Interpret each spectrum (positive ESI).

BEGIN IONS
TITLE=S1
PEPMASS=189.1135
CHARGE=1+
97.101 479 C7H13+ (loss of C2H4O4)
125.096 409 C8H13O+ (loss of CH2O2 + H2O)
143.103 173
150.821 35
152.952 216
166.988 165
171.102 125 C9H15O3+ (loss of H2O)
189.113 999 precursor
END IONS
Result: Ion C9H17O4+, likely [M+H]+ of C9H16O4; structure open. Confidence 0.93. RT 188 s.
Possible structures for C9H16O4 [M+H]+ (probability): Azelaic acid, O=C(O)CCCCCCCC(=O)O 0.15; something else 0.85

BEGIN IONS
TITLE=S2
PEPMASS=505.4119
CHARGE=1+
105.071 53 C8H9+
162.906 33
171.135 43
223.901 67
237.100 44
259.157 43 C13H23O5+
270.890 57
301.277 30
306.086 35
311.296 999 C20H39O2+ (loss of C8H18O5)
311.341 55
311.385 35
312.299 211
313.306 38
367.316 38
458.123 52
458.691 46
458.805 51
464.692 48
492.778 21
503.846 82
505.417 86
END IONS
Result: Composition C28H57O7+; not identified further. This ion alone may not settle the call. Confidence 0.95. RT 493 s.

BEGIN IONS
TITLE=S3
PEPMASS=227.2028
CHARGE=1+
85.101 138 C6H13+ (loss of C8H14O2)
97.100 145 C7H13+ (loss of C7H14O2)
100.109 74
101.060 88 C5H9O2+ (loss of C9H18)
109.102 249 C8H13+ (loss of C6H14O2)
110.105 92
112.084 123
121.101 270 C9H13+ (loss of C5H14O2)
123.118 119 C9H15+ (loss of C5H12O2)
125.131 76 C9H17+ (loss of C5H10O2)
126.100 69
127.148 123 C9H19+ (loss of C5H8O2)
129.090 84 C7H13O2+ (loss of C7H14)
153.130 147
156.152 84
157.121 192 C9H17O2+ (loss of C5H10)
167.141 81
168.030 92
171.144 71
191.179 673 C14H23+ (loss of 2 H2O)
209.190 999 C14H25O+ (loss of H2O)
227.200 644 precursor
END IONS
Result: Ion C14H27O2+, likely [M+H]+ of C14H26O2; structure open. Class: Lactones. Confidence 0.99. RT 393 s.

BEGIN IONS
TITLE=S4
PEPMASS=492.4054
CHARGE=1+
80.948 40
224.906 47
226.217 56 C14H28NO+
232.075 73
239.240 41
270.243 999 C16H32NO2+
271.257 68
273.206 41 C15H29O4+
295.129 58
298.275 145 C18H36NO2+ (loss of C10H19NaO2)
306.681 36
321.211 41
326.866 58
368.176 39
396.844 47
406.689 47
409.780 58
451.359 76
477.294 38
489.420 44
489.824 41
492.401 737 precursor
END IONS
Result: Ion C28H55NNaO4+, likely [M+Na]+ of C28H55NO4; structure open. Class: Fatty Acyls. This ion alone may not settle the call. Confidence 0.92. RT 516 s.

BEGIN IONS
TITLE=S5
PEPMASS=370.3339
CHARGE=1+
88.076 45 C4H10NO+
106.087 449 C4H12NO2+
107.088 17
309.279 67 C20H37O2+ (loss of C2H7NO)
310.283 16
352.319 21 C22H42NO2+ (loss of H2O)
353.327 10
370.332 999 precursor
END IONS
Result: [M+H]+ of C22H43NO3. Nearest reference: FA 18:1 amide of diethanolamine; the fit is partial. Class: N-acyl amide. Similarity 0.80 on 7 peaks. RT 409 s.

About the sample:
Organism or sample type: Homo sapiens
Mass spectrometer: maXis
Preparation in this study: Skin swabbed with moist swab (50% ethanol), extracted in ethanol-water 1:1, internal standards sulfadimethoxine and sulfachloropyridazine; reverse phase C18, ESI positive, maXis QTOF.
Extract: ethanol-water 1:1
Material: facial skin swab
Clinical group: healthy
Method: C18 reverse phase, ESI positive, maXis
Study: Shiseido skin samples
